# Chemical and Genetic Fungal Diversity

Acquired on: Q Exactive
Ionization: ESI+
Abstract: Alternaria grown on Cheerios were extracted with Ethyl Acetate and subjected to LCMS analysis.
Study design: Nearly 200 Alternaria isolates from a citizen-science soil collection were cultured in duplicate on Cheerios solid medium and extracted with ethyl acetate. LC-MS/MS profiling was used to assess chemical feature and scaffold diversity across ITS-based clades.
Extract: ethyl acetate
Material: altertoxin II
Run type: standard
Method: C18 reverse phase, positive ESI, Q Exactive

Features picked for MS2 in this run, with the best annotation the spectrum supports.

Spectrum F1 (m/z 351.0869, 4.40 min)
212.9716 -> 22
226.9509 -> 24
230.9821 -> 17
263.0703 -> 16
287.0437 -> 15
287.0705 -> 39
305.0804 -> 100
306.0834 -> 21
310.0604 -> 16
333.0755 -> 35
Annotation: Ion C20H15O6+, likely [M+H]+ of C20H14O6; structure open. Estimated probability 0.97.
Peak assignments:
  263.0703 C17H11O3+
  287.0705 C19H11O3+
  305.0804 C19H13O4+
  333.0755 C20H13O5+
Candidates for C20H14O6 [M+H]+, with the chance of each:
  Stemphyltoxin II, O=C1CCC2(O)c3c(ccc(O)c31)-c1ccc(O)c3c1C2C1OC1C3=O 0.15
  Daldinone H, O=C1CC2(O)C(=C3c4c2ccc(O)c4C(=O)CC3O)c2cccc(O)c21 0.11
  something else 0.74

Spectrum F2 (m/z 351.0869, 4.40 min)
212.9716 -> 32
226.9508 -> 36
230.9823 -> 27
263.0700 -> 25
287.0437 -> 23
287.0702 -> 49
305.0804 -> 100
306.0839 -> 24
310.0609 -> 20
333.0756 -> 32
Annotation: Ion C20H15O6+, likely [M+H]+ of C20H14O6; structure open. Estimated probability 0.97.
Peak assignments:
  263.0700 C17H11O3+
  287.0702 C19H11O3+
  305.0804 C19H13O4+
  333.0756 C20H13O5+
Candidates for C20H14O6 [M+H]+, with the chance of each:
  Stemphyltoxin II, O=C1CCC2(O)c3c(ccc(O)c31)-c1ccc(O)c3c1C2C1OC1C3=O 0.15
  Daldinone H, O=C1CC2(O)C(=C3c4c2ccc(O)c4C(=O)CC3O)c2cccc(O)c21 0.11
  something else 0.74

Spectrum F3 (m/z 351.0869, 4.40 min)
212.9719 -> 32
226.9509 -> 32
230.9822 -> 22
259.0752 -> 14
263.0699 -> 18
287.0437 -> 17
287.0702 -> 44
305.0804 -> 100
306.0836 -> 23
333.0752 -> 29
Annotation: Ion C20H15O6+, likely [M+H]+ of C20H14O6; structure open. Estimated probability 0.97.
Peak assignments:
  259.0752 C18H11O2+
  263.0699 C17H11O3+
  287.0702 C19H11O3+
  305.0804 C19H13O4+
  333.0752 C20H13O5+
Candidates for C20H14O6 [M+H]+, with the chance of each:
  Stemphyltoxin II, O=C1CCC2(O)c3c(ccc(O)c31)-c1ccc(O)c3c1C2C1OC1C3=O 0.15
  Daldinone H, O=C1CC2(O)C(=C3c4c2ccc(O)c4C(=O)CC3O)c2cccc(O)c21 0.11
  something else 0.74

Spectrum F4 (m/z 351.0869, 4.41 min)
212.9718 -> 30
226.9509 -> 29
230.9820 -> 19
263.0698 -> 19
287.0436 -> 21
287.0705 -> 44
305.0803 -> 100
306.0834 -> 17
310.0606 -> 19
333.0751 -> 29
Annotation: Ion C20H15O6+, likely [M+H]+ of C20H14O6; structure open. Estimated probability 0.97.
Peak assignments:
  263.0698 C17H11O3+
  287.0705 C19H11O3+
  305.0803 C19H13O4+
  333.0751 C20H13O5+
Candidates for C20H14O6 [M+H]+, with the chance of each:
  Stemphyltoxin II, O=C1CCC2(O)c3c(ccc(O)c31)-c1ccc(O)c3c1C2C1OC1C3=O 0.15
  Daldinone H, O=C1CC2(O)C(=C3c4c2ccc(O)c4C(=O)CC3O)c2cccc(O)c21 0.11
  something else 0.74

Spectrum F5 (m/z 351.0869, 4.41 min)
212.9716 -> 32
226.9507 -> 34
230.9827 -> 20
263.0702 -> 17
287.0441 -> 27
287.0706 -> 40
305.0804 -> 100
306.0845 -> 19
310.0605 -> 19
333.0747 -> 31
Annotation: Ion C20H15O6+, likely [M+H]+ of C20H14O6; structure open. Estimated probability 0.96.
Peak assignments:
  263.0702 C17H11O3+
  287.0706 C19H11O3+
  305.0804 C19H13O4+
  333.0747 C20H13O5+
Candidates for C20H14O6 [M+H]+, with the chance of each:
  Stemphyltoxin II, O=C1CCC2(O)c3c(ccc(O)c31)-c1ccc(O)c3c1C2C1OC1C3=O 0.15
  Daldinone H, O=C1CC2(O)C(=C3c4c2ccc(O)c4C(=O)CC3O)c2cccc(O)c21 0.11
  something else 0.74

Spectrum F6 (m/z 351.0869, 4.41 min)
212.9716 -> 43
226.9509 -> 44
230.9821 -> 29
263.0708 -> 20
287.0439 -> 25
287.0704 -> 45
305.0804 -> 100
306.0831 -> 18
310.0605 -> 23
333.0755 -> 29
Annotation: Ion C20H15O6+, likely [M+H]+ of C20H14O6; structure open. Estimated probability 0.96.
Peak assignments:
  263.0708 C17H11O3+
  287.0704 C19H11O3+
  305.0804 C19H13O4+
  333.0755 C20H13O5+
Candidates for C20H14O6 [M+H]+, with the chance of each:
  Stemphyltoxin II, O=C1CCC2(O)c3c(ccc(O)c31)-c1ccc(O)c3c1C2C1OC1C3=O 0.15
  Daldinone H, O=C1CC2(O)C(=C3c4c2ccc(O)c4C(=O)CC3O)c2cccc(O)c21 0.11
  something else 0.74

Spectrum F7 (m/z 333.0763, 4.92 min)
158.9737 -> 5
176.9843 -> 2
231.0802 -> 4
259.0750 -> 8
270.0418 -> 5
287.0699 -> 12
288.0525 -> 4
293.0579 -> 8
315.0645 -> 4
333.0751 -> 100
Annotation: Composition C20H13O5+; not identified further. Estimated probability 1.00.
Peak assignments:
  231.0802 C17H11O+
  259.0750 C18H11O2+
  287.0699 C19H11O3+
  315.0645 C20H11O4+
  333.0751 precursor
Candidates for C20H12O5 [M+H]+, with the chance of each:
  fluorescein, O=C1OC2(c3ccc(O)cc3Oc3cc(O)ccc32)c2ccccc21 0.30
  O=C1CCC(O)=c2c1c(O)cc1c3ccc(O)c4c3-c(ccc4=O)c21 0.16
  6'-hydroxyspiro[2-benzofuran-3,9'-9aH-xanthene]-1,1'-dione, O=C1OC2(c3ccc(O)cc3OC3=CC=CC(=O)C32)c2ccccc21 0.14
  2-(6-Hydroxy-3-oxo-3H-xanthen-9-yl)benzoic acid, O=C(O)c1ccccc1-c1c2ccc(=O)cc-2oc2cc(O)ccc12 0.05
  something else 0.35

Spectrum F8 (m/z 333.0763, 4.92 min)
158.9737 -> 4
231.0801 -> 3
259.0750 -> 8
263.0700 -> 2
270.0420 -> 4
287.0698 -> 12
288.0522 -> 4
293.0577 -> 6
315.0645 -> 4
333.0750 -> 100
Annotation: Composition C20H13O5+; not identified further. Estimated probability 1.00.
Peak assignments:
  231.0801 C17H11O+
  259.0750 C18H11O2+
  263.0700 C17H11O3+
  287.0698 C19H11O3+
  315.0645 C20H11O4+
  333.0750 precursor
Candidates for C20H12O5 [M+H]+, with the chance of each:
  fluorescein, O=C1OC2(c3ccc(O)cc3Oc3cc(O)ccc32)c2ccccc21 0.30
  O=C1CCC(O)=c2c1c(O)cc1c3ccc(O)c4c3-c(ccc4=O)c21 0.16
  6'-hydroxyspiro[2-benzofuran-3,9'-9aH-xanthene]-1,1'-dione, O=C1OC2(c3ccc(O)cc3OC3=CC=CC(=O)C32)c2ccccc21 0.14
  2-(6-Hydroxy-3-oxo-3H-xanthen-9-yl)benzoic acid, O=C(O)c1ccccc1-c1c2ccc(=O)cc-2oc2cc(O)ccc12 0.05
  something else 0.35

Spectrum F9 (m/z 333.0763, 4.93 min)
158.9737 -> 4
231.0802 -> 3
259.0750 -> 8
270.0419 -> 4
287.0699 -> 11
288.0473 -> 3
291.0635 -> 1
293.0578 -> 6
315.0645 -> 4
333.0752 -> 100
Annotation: Composition C20H13O5+; not identified further. Estimated probability 1.00.
Peak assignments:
  231.0802 C17H11O+
  259.0750 C18H11O2+
  287.0699 C19H11O3+
  291.0635 C18H11O4+
  315.0645 C20H11O4+
  333.0752 precursor
Candidates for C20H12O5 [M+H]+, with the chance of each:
  fluorescein, O=C1OC2(c3ccc(O)cc3Oc3cc(O)ccc32)c2ccccc21 0.30
  O=C1CCC(O)=c2c1c(O)cc1c3ccc(O)c4c3-c(ccc4=O)c21 0.16
  6'-hydroxyspiro[2-benzofuran-3,9'-9aH-xanthene]-1,1'-dione, O=C1OC2(c3ccc(O)cc3OC3=CC=CC(=O)C32)c2ccccc21 0.14
  2-(6-Hydroxy-3-oxo-3H-xanthen-9-yl)benzoic acid, O=C(O)c1ccccc1-c1c2ccc(=O)cc-2oc2cc(O)ccc12 0.05
  something else 0.35

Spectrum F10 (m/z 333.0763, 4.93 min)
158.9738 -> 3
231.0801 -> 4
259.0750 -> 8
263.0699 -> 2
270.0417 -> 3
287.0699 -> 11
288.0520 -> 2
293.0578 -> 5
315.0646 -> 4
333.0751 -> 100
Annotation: Composition C20H13O5+; not identified further. Estimated probability 1.00.
Peak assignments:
  231.0801 C17H11O+
  259.0750 C18H11O2+
  263.0699 C17H11O3+
  287.0699 C19H11O3+
  315.0646 C20H11O4+
  333.0751 precursor
Candidates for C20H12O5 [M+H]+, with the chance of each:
  fluorescein, O=C1OC2(c3ccc(O)cc3Oc3cc(O)ccc32)c2ccccc21 0.30
  O=C1CCC(O)=c2c1c(O)cc1c3ccc(O)c4c3-c(ccc4=O)c21 0.16
  6'-hydroxyspiro[2-benzofuran-3,9'-9aH-xanthene]-1,1'-dione, O=C1OC2(c3ccc(O)cc3OC3=CC=CC(=O)C32)c2ccccc21 0.14
  2-(6-Hydroxy-3-oxo-3H-xanthen-9-yl)benzoic acid, O=C(O)c1ccccc1-c1c2ccc(=O)cc-2oc2cc(O)ccc12 0.05
  something else 0.35

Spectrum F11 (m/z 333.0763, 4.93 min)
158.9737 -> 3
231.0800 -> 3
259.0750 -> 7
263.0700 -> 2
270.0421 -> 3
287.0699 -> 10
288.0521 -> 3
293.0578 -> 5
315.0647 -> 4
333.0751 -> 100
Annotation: Composition C20H13O5+; not identified further. Estimated probability 1.00.
Peak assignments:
  231.0800 C17H11O+
  259.0750 C18H11O2+
  263.0700 C17H11O3+
  287.0699 C19H11O3+
  315.0647 C20H11O4+
  333.0751 precursor
Candidates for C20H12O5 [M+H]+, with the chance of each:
  fluorescein, O=C1OC2(c3ccc(O)cc3Oc3cc(O)ccc32)c2ccccc21 0.30
  O=C1CCC(O)=c2c1c(O)cc1c3ccc(O)c4c3-c(ccc4=O)c21 0.16
  6'-hydroxyspiro[2-benzofuran-3,9'-9aH-xanthene]-1,1'-dione, O=C1OC2(c3ccc(O)cc3OC3=CC=CC(=O)C32)c2ccccc21 0.14
  2-(6-Hydroxy-3-oxo-3H-xanthen-9-yl)benzoic acid, O=C(O)c1ccccc1-c1c2ccc(=O)cc-2oc2cc(O)ccc12 0.05
  something else 0.35

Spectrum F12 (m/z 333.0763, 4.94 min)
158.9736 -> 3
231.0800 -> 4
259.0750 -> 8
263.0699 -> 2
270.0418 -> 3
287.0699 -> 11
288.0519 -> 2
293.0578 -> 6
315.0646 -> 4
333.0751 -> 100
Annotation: Composition C20H13O5+; not identified further. Estimated probability 1.00.
Peak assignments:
  231.0800 C17H11O+
  259.0750 C18H11O2+
  263.0699 C17H11O3+
  287.0699 C19H11O3+
  315.0646 C20H11O4+
  333.0751 precursor
Candidates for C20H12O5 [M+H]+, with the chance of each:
  fluorescein, O=C1OC2(c3ccc(O)cc3Oc3cc(O)ccc32)c2ccccc21 0.30
  O=C1CCC(O)=c2c1c(O)cc1c3ccc(O)c4c3-c(ccc4=O)c21 0.16
  6'-hydroxyspiro[2-benzofuran-3,9'-9aH-xanthene]-1,1'-dione, O=C1OC2(c3ccc(O)cc3OC3=CC=CC(=O)C32)c2ccccc21 0.14
  2-(6-Hydroxy-3-oxo-3H-xanthen-9-yl)benzoic acid, O=C(O)c1ccccc1-c1c2ccc(=O)cc-2oc2cc(O)ccc12 0.05
  something else 0.35

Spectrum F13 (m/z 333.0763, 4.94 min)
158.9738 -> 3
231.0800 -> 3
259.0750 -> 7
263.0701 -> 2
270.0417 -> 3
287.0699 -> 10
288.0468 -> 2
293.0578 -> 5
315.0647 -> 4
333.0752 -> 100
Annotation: Composition C20H13O5+; not identified further. Estimated probability 1.00.
Peak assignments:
  231.0800 C17H11O+
  259.0750 C18H11O2+
  263.0701 C17H11O3+
  287.0699 C19H11O3+
  315.0647 C20H11O4+
  333.0752 precursor
Candidates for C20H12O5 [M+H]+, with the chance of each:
  fluorescein, O=C1OC2(c3ccc(O)cc3Oc3cc(O)ccc32)c2ccccc21 0.30
  O=C1CCC(O)=c2c1c(O)cc1c3ccc(O)c4c3-c(ccc4=O)c21 0.16
  6'-hydroxyspiro[2-benzofuran-3,9'-9aH-xanthene]-1,1'-dione, O=C1OC2(c3ccc(O)cc3OC3=CC=CC(=O)C32)c2ccccc21 0.14
  2-(6-Hydroxy-3-oxo-3H-xanthen-9-yl)benzoic acid, O=C(O)c1ccccc1-c1c2ccc(=O)cc-2oc2cc(O)ccc12 0.05
  something else 0.35

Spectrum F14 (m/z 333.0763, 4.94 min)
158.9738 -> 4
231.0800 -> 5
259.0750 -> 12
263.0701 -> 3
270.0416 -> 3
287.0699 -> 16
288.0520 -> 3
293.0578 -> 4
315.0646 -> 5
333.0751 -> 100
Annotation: Composition C20H13O5+; not identified further. Estimated probability 1.00.
Peak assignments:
  231.0800 C17H11O+
  259.0750 C18H11O2+
  263.0701 C17H11O3+
  287.0699 C19H11O3+
  315.0646 C20H11O4+
  333.0751 precursor
Candidates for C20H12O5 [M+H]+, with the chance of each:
  fluorescein, O=C1OC2(c3ccc(O)cc3Oc3cc(O)ccc32)c2ccccc21 0.30
  O=C1CCC(O)=c2c1c(O)cc1c3ccc(O)c4c3-c(ccc4=O)c21 0.16
  6'-hydroxyspiro[2-benzofuran-3,9'-9aH-xanthene]-1,1'-dione, O=C1OC2(c3ccc(O)cc3OC3=CC=CC(=O)C32)c2ccccc21 0.14
  2-(6-Hydroxy-3-oxo-3H-xanthen-9-yl)benzoic acid, O=C(O)c1ccccc1-c1c2ccc(=O)cc-2oc2cc(O)ccc12 0.05
  something else 0.35

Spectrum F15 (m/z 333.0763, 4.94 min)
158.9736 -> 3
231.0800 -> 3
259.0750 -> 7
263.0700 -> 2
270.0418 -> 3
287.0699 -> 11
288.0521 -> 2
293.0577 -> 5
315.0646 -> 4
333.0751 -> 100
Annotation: Composition C20H13O5+; not identified further. Estimated probability 1.00.
Peak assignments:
  231.0800 C17H11O+
  259.0750 C18H11O2+
  263.0700 C17H11O3+
  287.0699 C19H11O3+
  315.0646 C20H11O4+
  333.0751 precursor
Candidates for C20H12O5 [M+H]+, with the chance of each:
  fluorescein, O=C1OC2(c3ccc(O)cc3Oc3cc(O)ccc32)c2ccccc21 0.30
  O=C1CCC(O)=c2c1c(O)cc1c3ccc(O)c4c3-c(ccc4=O)c21 0.16
  6'-hydroxyspiro[2-benzofuran-3,9'-9aH-xanthene]-1,1'-dione, O=C1OC2(c3ccc(O)cc3OC3=CC=CC(=O)C32)c2ccccc21 0.14
  2-(6-Hydroxy-3-oxo-3H-xanthen-9-yl)benzoic acid, O=C(O)c1ccccc1-c1c2ccc(=O)cc-2oc2cc(O)ccc12 0.05
  something else 0.35

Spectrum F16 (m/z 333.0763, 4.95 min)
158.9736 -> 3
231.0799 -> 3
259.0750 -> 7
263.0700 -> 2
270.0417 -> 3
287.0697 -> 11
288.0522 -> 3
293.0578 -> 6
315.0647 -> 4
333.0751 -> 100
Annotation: Composition C20H13O5+; not identified further. Estimated probability 1.00.
Peak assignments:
  231.0799 C17H11O+
  259.0750 C18H11O2+
  263.0700 C17H11O3+
  287.0697 C19H11O3+
  315.0647 C20H11O4+
  333.0751 precursor
Candidates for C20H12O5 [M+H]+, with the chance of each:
  fluorescein, O=C1OC2(c3ccc(O)cc3Oc3cc(O)ccc32)c2ccccc21 0.30
  O=C1CCC(O)=c2c1c(O)cc1c3ccc(O)c4c3-c(ccc4=O)c21 0.16
  6'-hydroxyspiro[2-benzofuran-3,9'-9aH-xanthene]-1,1'-dione, O=C1OC2(c3ccc(O)cc3OC3=CC=CC(=O)C32)c2ccccc21 0.14
  2-(6-Hydroxy-3-oxo-3H-xanthen-9-yl)benzoic acid, O=C(O)c1ccccc1-c1c2ccc(=O)cc-2oc2cc(O)ccc12 0.05
  something else 0.35

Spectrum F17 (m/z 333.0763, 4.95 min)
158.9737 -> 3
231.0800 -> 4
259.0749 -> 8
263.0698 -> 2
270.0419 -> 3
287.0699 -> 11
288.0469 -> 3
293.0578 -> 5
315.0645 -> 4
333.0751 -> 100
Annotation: Composition C20H13O5+; not identified further. Estimated probability 1.00.
Peak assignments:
  231.0800 C17H11O+
  259.0749 C18H11O2+
  263.0698 C17H11O3+
  287.0699 C19H11O3+
  315.0645 C20H11O4+
  333.0751 precursor
Candidates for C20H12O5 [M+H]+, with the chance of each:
  fluorescein, O=C1OC2(c3ccc(O)cc3Oc3cc(O)ccc32)c2ccccc21 0.30
  O=C1CCC(O)=c2c1c(O)cc1c3ccc(O)c4c3-c(ccc4=O)c21 0.16
  6'-hydroxyspiro[2-benzofuran-3,9'-9aH-xanthene]-1,1'-dione, O=C1OC2(c3ccc(O)cc3OC3=CC=CC(=O)C32)c2ccccc21 0.14
  2-(6-Hydroxy-3-oxo-3H-xanthen-9-yl)benzoic acid, O=C(O)c1ccccc1-c1c2ccc(=O)cc-2oc2cc(O)ccc12 0.05
  something else 0.35

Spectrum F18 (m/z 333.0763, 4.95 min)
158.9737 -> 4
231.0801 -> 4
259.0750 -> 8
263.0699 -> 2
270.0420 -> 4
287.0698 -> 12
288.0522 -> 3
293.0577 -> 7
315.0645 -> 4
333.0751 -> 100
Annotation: Composition C20H13O5+; not identified further. Estimated probability 1.00.
Peak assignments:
  231.0801 C17H11O+
  259.0750 C18H11O2+
  263.0699 C17H11O3+
  287.0698 C19H11O3+
  315.0645 C20H11O4+
  333.0751 precursor
Candidates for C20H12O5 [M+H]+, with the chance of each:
  fluorescein, O=C1OC2(c3ccc(O)cc3Oc3cc(O)ccc32)c2ccccc21 0.30
  O=C1CCC(O)=c2c1c(O)cc1c3ccc(O)c4c3-c(ccc4=O)c21 0.16
  6'-hydroxyspiro[2-benzofuran-3,9'-9aH-xanthene]-1,1'-dione, O=C1OC2(c3ccc(O)cc3OC3=CC=CC(=O)C32)c2ccccc21 0.14
  2-(6-Hydroxy-3-oxo-3H-xanthen-9-yl)benzoic acid, O=C(O)c1ccccc1-c1c2ccc(=O)cc-2oc2cc(O)ccc12 0.05
  something else 0.35

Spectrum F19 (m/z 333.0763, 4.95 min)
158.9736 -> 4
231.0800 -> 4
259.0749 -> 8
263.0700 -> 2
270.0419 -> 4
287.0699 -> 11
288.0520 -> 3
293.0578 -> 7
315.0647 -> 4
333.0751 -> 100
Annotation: Composition C20H13O5+; not identified further. Estimated probability 1.00.
Peak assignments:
  231.0800 C17H11O+
  259.0749 C18H11O2+
  263.0700 C17H11O3+
  287.0699 C19H11O3+
  315.0647 C20H11O4+
  333.0751 precursor
Candidates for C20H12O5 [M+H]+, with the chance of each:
  fluorescein, O=C1OC2(c3ccc(O)cc3Oc3cc(O)ccc32)c2ccccc21 0.30
  O=C1CCC(O)=c2c1c(O)cc1c3ccc(O)c4c3-c(ccc4=O)c21 0.16
  6'-hydroxyspiro[2-benzofuran-3,9'-9aH-xanthene]-1,1'-dione, O=C1OC2(c3ccc(O)cc3OC3=CC=CC(=O)C32)c2ccccc21 0.14
  2-(6-Hydroxy-3-oxo-3H-xanthen-9-yl)benzoic acid, O=C(O)c1ccccc1-c1c2ccc(=O)cc-2oc2cc(O)ccc12 0.05
  something else 0.35

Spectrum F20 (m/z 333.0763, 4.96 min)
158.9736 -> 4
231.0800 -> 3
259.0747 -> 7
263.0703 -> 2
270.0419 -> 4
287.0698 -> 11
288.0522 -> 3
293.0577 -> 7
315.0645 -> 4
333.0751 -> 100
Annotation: Composition C20H13O5+; not identified further. Estimated probability 1.00.
Peak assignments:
  231.0800 C17H11O+
  259.0747 C18H11O2+
  263.0703 C17H11O3+
  287.0698 C19H11O3+
  315.0645 C20H11O4+
  333.0751 precursor
Candidates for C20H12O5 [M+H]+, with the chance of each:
  fluorescein, O=C1OC2(c3ccc(O)cc3Oc3cc(O)ccc32)c2ccccc21 0.30
  O=C1CCC(O)=c2c1c(O)cc1c3ccc(O)c4c3-c(ccc4=O)c21 0.16
  6'-hydroxyspiro[2-benzofuran-3,9'-9aH-xanthene]-1,1'-dione, O=C1OC2(c3ccc(O)cc3OC3=CC=CC(=O)C32)c2ccccc21 0.14
  2-(6-Hydroxy-3-oxo-3H-xanthen-9-yl)benzoic acid, O=C(O)c1ccccc1-c1c2ccc(=O)cc-2oc2cc(O)ccc12 0.05
  something else 0.35

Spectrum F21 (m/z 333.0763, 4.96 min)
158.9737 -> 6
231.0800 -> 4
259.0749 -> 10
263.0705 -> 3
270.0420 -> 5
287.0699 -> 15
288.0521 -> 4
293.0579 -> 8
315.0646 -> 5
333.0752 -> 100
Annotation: Composition C20H13O5+; not identified further. Estimated probability 1.00.
Peak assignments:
  231.0800 C17H11O+
  259.0749 C18H11O2+
  263.0705 C17H11O3+
  287.0699 C19H11O3+
  315.0646 C20H11O4+
  333.0752 precursor
Candidates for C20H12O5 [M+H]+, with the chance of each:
  fluorescein, O=C1OC2(c3ccc(O)cc3Oc3cc(O)ccc32)c2ccccc21 0.30
  O=C1CCC(O)=c2c1c(O)cc1c3ccc(O)c4c3-c(ccc4=O)c21 0.16
  6'-hydroxyspiro[2-benzofuran-3,9'-9aH-xanthene]-1,1'-dione, O=C1OC2(c3ccc(O)cc3OC3=CC=CC(=O)C32)c2ccccc21 0.14
  2-(6-Hydroxy-3-oxo-3H-xanthen-9-yl)benzoic acid, O=C(O)c1ccccc1-c1c2ccc(=O)cc-2oc2cc(O)ccc12 0.05
  something else 0.35

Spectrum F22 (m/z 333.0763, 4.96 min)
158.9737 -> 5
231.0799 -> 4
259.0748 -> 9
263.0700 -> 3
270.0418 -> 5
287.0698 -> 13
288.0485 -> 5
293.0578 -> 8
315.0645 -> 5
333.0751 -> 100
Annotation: Composition C20H13O5+; not identified further. Estimated probability 1.00.
Peak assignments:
  231.0799 C17H11O+
  259.0748 C18H11O2+
  263.0700 C17H11O3+
  287.0698 C19H11O3+
  315.0645 C20H11O4+
  333.0751 precursor
Candidates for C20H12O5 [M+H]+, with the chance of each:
  fluorescein, O=C1OC2(c3ccc(O)cc3Oc3cc(O)ccc32)c2ccccc21 0.30
  O=C1CCC(O)=c2c1c(O)cc1c3ccc(O)c4c3-c(ccc4=O)c21 0.16
  6'-hydroxyspiro[2-benzofuran-3,9'-9aH-xanthene]-1,1'-dione, O=C1OC2(c3ccc(O)cc3OC3=CC=CC(=O)C32)c2ccccc21 0.14
  2-(6-Hydroxy-3-oxo-3H-xanthen-9-yl)benzoic acid, O=C(O)c1ccccc1-c1c2ccc(=O)cc-2oc2cc(O)ccc12 0.05
  something else 0.35
